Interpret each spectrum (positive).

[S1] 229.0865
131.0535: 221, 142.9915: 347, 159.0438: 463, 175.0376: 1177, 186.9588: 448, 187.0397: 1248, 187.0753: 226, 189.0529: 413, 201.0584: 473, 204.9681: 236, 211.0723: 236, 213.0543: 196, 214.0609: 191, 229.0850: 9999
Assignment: The ion is C14H13O3+. (p = 0.99). Retention time: 9.9 min.
Peak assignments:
  159.0438 = C10H7O2+ loss of C4H6O
  175.0376 = C10H7O3+ loss of C4H6
  187.0397 = C11H7O3+ loss of C3H6
  187.0753 = C12H11O2+ loss of C2H2O
  189.0529 = C11H9O3+ loss of C3H4
  213.0543 = C13H9O3+ loss of CH4
  229.0850 = precursor

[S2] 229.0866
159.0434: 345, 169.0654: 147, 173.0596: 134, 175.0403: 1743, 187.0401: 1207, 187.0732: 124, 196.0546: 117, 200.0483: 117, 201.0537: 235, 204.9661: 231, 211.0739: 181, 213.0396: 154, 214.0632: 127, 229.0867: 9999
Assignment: The ion is C14H13O3+. (p = 1.00). Retention time: 8.2 min.
Peak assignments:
  159.0434 = C10H7O2+ loss of C4H6O
  169.0654 = C12H9O+ loss of C2H4O2
  173.0596 = C11H9O2+ loss of C3H4O
  175.0403 = C10H7O3+ loss of C4H6
  187.0401 = C11H7O3+ loss of C3H6
  201.0537 = C12H9O3+ loss of C2H4
  211.0739 = C14H11O2+ loss of H2O
  229.0867 = precursor

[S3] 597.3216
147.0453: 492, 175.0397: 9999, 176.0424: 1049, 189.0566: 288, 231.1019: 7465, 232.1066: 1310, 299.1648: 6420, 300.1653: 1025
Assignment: The ion is C38H45O6+. Likely class: Coumarins and derivatives. (p = 0.96). Retention time: 8.1 min.
Peak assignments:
  147.0453 = C9H7O2+
  175.0397 = C10H7O3+
  231.1019 = C14H15O3+
  299.1648 = C19H23O3+

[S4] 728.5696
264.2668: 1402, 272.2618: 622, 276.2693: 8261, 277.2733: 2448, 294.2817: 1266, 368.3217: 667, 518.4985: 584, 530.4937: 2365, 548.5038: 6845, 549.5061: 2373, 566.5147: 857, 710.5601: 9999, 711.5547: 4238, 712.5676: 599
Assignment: Lipid HexCer 35:2;O3 (C41H77NO9, [M+H]+); chains and positions are not fixed. (p = 0.96). Retention time: 12.0 min.
Peak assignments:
  264.2668 = C18H34N+
  276.2693 = C19H34N+
  530.4937 = C35H64NO2+
  548.5038 = C35H66NO3+
  566.5147 = C35H68NO4+
  710.5601 = C41H76NO8+ loss of H2O

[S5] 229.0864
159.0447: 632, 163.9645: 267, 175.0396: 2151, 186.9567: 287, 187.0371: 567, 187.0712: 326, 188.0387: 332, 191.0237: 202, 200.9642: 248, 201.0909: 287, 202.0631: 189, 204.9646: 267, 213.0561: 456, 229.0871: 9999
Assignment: The ion is C14H13O3+. (p = 1.00). Retention time: 9.0 min.
Peak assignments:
  159.0447 = C10H7O2+ loss of C4H6O
  175.0396 = C10H7O3+ loss of C4H6
  187.0371 = C11H7O3+ loss of C3H6
  201.0909 = C13H13O2+ loss of CO
  213.0561 = C13H9O3+ loss of CH4
  229.0871 = precursor
Ranked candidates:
  Marmesin, CC(C)(O)C1Cc2cc3ccc(=O)oc3cc2O1 as [M+H-H2O]+: 0.10
  angenomalin, C=C(C)C1Cc2c(ccc3ccc(=O)oc23)O1 as [M+H]+: 0.06
  CC1(C)Oc2ccc3ccc(=O)oc3c2CC1O as [M+H-H2O]+: 0.06
  none of these: 0.78

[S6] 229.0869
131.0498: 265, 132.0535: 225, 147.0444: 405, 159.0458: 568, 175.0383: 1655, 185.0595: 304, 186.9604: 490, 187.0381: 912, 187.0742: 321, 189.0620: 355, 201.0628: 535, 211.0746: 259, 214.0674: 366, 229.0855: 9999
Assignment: The ion is C14H13O3+. (p = 0.91). Retention time: 8.8 min.
Peak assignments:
  131.0498 = C9H7O+ loss of C5H6O2
  147.0444 = C9H7O2+ loss of C5H6O
  175.0383 = C10H7O3+ loss of C4H6
  185.0595 = C12H9O2+ loss of C2H4O
  187.0381 = C11H7O3+ loss of C3H6
  187.0742 = C12H11O2+ loss of C2H2O
  211.0746 = C14H11O2+ loss of H2O
  229.0855 = precursor
Ranked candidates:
  angenomalin, C=C(C)C1Cc2c(ccc3ccc(=O)oc23)O1 as [M+H]+: 0.15
  Marmesin, CC(C)(O)C1Cc2cc3ccc(=O)oc3cc2O1 as [M+H-H2O]+: 0.05
  2-prop-1-en-2-yl-2,3-dihydrofuro[2,3-g]chromen-6-one, C=C(C)C1Cc2cc3oc(=O)ccc3cc2O1 as [M+H]+: 0.05
  none of these: 0.75

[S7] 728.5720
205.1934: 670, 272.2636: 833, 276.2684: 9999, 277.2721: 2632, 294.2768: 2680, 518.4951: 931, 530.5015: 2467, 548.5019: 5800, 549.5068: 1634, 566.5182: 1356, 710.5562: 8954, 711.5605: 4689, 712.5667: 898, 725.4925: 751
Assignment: Lipid HexCer 35:2;O3 (C41H77NO9, [M+H]+); chains and positions are not fixed. (p = 0.93). Retention time: 12.0 min.
Peak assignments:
  205.1934 = C15H25+
  276.2684 = C19H34N+
  294.2768 = C19H36NO+
  518.4951 = C34H64NO2+
  548.5019 = C35H66NO3+
  566.5182 = C35H68NO4+
  710.5562 = C41H76NO8+ loss of H2O

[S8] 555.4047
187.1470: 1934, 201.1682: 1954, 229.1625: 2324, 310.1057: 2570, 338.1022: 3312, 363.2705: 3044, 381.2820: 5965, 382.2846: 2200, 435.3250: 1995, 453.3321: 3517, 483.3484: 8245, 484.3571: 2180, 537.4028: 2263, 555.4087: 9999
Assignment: The ion is C35H55O5+. (p = 0.94). Retention time: 8.7 min.
Peak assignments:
  187.1470 = C14H19+
  363.2705 = C26H35O+
  381.2820 = C26H37O2+
  435.3250 = C30H43O2+
  453.3321 = C30H45O3+
  483.3484 = C31H47O4+ loss of C4H8O
  555.4087 = precursor

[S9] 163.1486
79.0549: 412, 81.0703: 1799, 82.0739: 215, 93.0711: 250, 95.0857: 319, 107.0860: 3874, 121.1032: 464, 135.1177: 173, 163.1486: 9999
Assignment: The ion is C12H19+. (p = 1.00). Retention time: 8.0 min.
Peak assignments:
  79.0549 = C6H7+ loss of C6H12
  81.0703 = C6H9+ loss of C6H10
  93.0711 = C7H9+ loss of C5H10
  95.0857 = C7H11+ loss of C5H8
  107.0860 = C8H11+ loss of C4H8
  135.1177 = C10H15+ loss of C2H4
  163.1486 = precursor

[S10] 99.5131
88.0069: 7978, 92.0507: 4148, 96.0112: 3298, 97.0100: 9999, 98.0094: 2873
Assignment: Not annotated. Retention time: 10.5 min.

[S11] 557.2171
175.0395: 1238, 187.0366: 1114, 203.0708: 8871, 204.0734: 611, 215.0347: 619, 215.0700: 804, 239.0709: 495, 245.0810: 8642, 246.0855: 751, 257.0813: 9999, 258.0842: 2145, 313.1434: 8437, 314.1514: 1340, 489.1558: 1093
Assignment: Likely formula C33H32O8 ([M+H]+, ion C33H33O8+). Likely class: Coumarins and derivatives. (p = 0.97). Retention time: 8.0 min.
Peak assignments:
  175.0395 = C10H7O3+
  203.0708 = C12H11O3+
  215.0347 = C12H7O4+
  215.0700 = C13H11O3+
  239.0709 = C15H11O3+
  245.0810 = C14H13O4+
  257.0813 = C15H13O4+
  313.1434 = C19H21O4+
  489.1558 = C28H25O8+ loss of C5H8
Ranked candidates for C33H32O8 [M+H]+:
  C=CC(C)(C)c1c2c(c(OC3c4c(ccc5ccc(=O)oc45)OC(C)(C)C3O)c3ccc(=O)oc13)C=CC(C)(C)O2: 0.19
  none of these: 0.81

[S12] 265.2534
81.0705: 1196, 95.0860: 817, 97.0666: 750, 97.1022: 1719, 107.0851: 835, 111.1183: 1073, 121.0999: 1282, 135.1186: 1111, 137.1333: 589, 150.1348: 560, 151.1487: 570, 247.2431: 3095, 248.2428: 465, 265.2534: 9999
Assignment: The ion is C18H33O+. (p = 1.00). Retention time: 9.4 min.
Peak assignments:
  81.0705 = C6H9+
  95.0860 = C7H11+
  97.1022 = C7H13+
  107.0851 = C8H11+
  121.0999 = C9H13+
  137.1333 = C10H17+
  151.1487 = C11H19+
  247.2431 = C18H31+ loss of H2O
  265.2534 = precursor

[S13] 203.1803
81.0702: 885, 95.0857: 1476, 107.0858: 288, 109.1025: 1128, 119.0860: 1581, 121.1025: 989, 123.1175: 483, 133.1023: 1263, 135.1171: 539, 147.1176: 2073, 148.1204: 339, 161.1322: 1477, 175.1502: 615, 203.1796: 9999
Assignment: The ion is C15H23+. (p = 1.00). Retention time: 8.0 min.
Peak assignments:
  81.0702 = C6H9+
  95.0857 = C7H11+
  107.0858 = C8H11+ loss of C7H12
  109.1025 = C8H13+ loss of C7H10
  119.0860 = C9H11+ loss of C6H12
  121.1025 = C9H13+ loss of C6H10
  123.1175 = C9H15+ loss of C6H8
  133.1023 = C10H13+ loss of C5H10
  135.1171 = C10H15+ loss of C5H8
  147.1176 = C11H15+ loss of C4H8
  161.1322 = C12H17+ loss of C3H6
  203.1796 = precursor

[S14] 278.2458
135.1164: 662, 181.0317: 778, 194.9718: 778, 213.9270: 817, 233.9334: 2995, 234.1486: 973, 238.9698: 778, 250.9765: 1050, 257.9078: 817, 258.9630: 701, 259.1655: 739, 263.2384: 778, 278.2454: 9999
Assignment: No annotation. Retention time: 9.2 min.

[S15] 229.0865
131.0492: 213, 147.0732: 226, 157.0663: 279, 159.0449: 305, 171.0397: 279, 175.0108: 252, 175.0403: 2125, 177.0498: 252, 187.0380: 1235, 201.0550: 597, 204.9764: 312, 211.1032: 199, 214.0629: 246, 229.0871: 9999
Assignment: The ion is C14H13O3+. (p = 0.99). Retention time: 8.5 min.
Peak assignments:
  131.0492 = C9H7O+ loss of C5H6O2
  159.0449 = C10H7O2+ loss of C4H6O
  175.0403 = C10H7O3+ loss of C4H6
  187.0380 = C11H7O3+ loss of C3H6
  201.0550 = C12H9O3+ loss of C2H4
  229.0871 = precursor

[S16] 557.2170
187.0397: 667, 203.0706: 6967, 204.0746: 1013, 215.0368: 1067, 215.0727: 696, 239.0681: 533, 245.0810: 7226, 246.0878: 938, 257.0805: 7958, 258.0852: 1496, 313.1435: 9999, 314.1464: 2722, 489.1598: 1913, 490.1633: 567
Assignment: Likely formula C33H32O8 ([M+H]+, ion C33H33O8+). (p = 0.97). Retention time: 8.1 min.
Peak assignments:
  187.0397 = C11H7O3+
  203.0706 = C12H11O3+
  239.0681 = C15H11O3+
  245.0810 = C14H13O4+
  257.0805 = C15H13O4+
  313.1435 = C19H21O4+
Ranked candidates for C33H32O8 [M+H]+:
  C=CC(C)(C)c1c2c(c(OC3c4c(ccc5ccc(=O)oc45)OC(C)(C)C3O)c3ccc(=O)oc13)C=CC(C)(C)O2: 0.19
  none of these: 0.81

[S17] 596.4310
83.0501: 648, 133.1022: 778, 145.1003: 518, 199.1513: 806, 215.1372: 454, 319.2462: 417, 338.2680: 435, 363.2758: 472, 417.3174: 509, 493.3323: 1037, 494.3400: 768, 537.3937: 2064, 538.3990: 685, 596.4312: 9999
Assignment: The ion is C37H58NO5+. Another ion of the same compound would help confirm this. (p = 0.92). Retention time: 8.7 min.
Peak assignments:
  83.0501 = C5H7O+
  133.1022 = C10H13+
  145.1003 = C11H13+
  319.2462 = C17H35O5+
  338.2680 = C20H36NO3+
  417.3174 = C30H41O+
  493.3323 = C32H45O4+
  494.3400 = C35H44NO+
  537.3937 = C35H53O4+ loss of C2H5NO
  596.4312 = precursor

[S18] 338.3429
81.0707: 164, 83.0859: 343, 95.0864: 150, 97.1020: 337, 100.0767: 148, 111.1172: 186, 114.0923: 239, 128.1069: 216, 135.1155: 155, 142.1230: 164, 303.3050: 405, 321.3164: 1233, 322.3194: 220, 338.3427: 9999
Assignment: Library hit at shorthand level: FA 22:1 amide | C22H43NO | [M+H]+. Retention time: 11.4 min.
Peak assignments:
  81.0707 = C6H9+
  83.0859 = C6H11+
  95.0864 = C7H11+
  97.1020 = C7H13+
  100.0767 = C5H10NO+
  111.1172 = C8H15+
  114.0923 = C6H12NO+
  128.1069 = C7H14NO+
  135.1155 = C10H15+
  142.1230 = C8H16NO+
  303.3050 = C22H39+ loss of H2O + NH3
  321.3164 = C22H41O+ loss of NH3
  338.3427 = precursor

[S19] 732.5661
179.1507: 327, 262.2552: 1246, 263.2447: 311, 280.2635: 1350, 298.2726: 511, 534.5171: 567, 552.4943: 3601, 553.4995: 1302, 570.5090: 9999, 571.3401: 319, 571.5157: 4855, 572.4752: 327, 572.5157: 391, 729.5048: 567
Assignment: Likely formula C40H77NO10 ([M+H]+, ion C40H78NO10+). (p = 0.96). Retention time: 11.3 min.
Peak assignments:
  280.2635 = C18H34NO+
  298.2726 = C18H36NO2+
  552.4943 = C34H66NO4+
  570.5090 = C34H68NO5+

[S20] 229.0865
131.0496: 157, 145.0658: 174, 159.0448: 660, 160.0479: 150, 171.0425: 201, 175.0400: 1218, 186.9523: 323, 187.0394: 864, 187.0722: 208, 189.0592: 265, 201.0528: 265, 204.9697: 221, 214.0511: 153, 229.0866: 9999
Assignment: The ion is C14H13O3+. (p = 0.98). Retention time: 8.2 min.
Peak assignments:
  131.0496 = C9H7O+ loss of C5H6O2
  145.0658 = C10H9O+ loss of C4H4O2
  159.0448 = C10H7O2+ loss of C4H6O
  171.0425 = C11H7O2+ loss of C3H6O
  175.0400 = C10H7O3+ loss of C4H6
  187.0394 = C11H7O3+ loss of C3H6
  201.0528 = C12H9O3+ loss of C2H4
  229.0866 = precursor

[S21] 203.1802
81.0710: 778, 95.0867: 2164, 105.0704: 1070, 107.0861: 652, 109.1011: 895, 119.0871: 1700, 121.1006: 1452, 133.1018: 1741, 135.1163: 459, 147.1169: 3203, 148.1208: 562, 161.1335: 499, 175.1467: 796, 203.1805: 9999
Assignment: The ion is C15H23+. (p = 1.00). Retention time: 8.0 min.
Peak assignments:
  81.0710 = C6H9+
  95.0867 = C7H11+
  105.0704 = C8H9+ loss of C7H14
  107.0861 = C8H11+ loss of C7H12
  109.1011 = C8H13+ loss of C7H10
  121.1006 = C9H13+ loss of C6H10
  133.1018 = C10H13+ loss of C5H10
  135.1163 = C10H15+ loss of C5H8
  147.1169 = C11H15+ loss of C4H8
  161.1335 = C12H17+ loss of C3H6
  175.1467 = C13H19+ loss of C2H4
  203.1805 = precursor

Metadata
Source: Citrus sinensis
MS platform: maXis 4G
Preparation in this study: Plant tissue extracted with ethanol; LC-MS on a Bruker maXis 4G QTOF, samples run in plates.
Hlb disease rating: 1
Genotype: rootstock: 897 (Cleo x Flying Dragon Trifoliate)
Strain: Ruby Red
Health: Non-Survivor
Material: Roots
Dataset: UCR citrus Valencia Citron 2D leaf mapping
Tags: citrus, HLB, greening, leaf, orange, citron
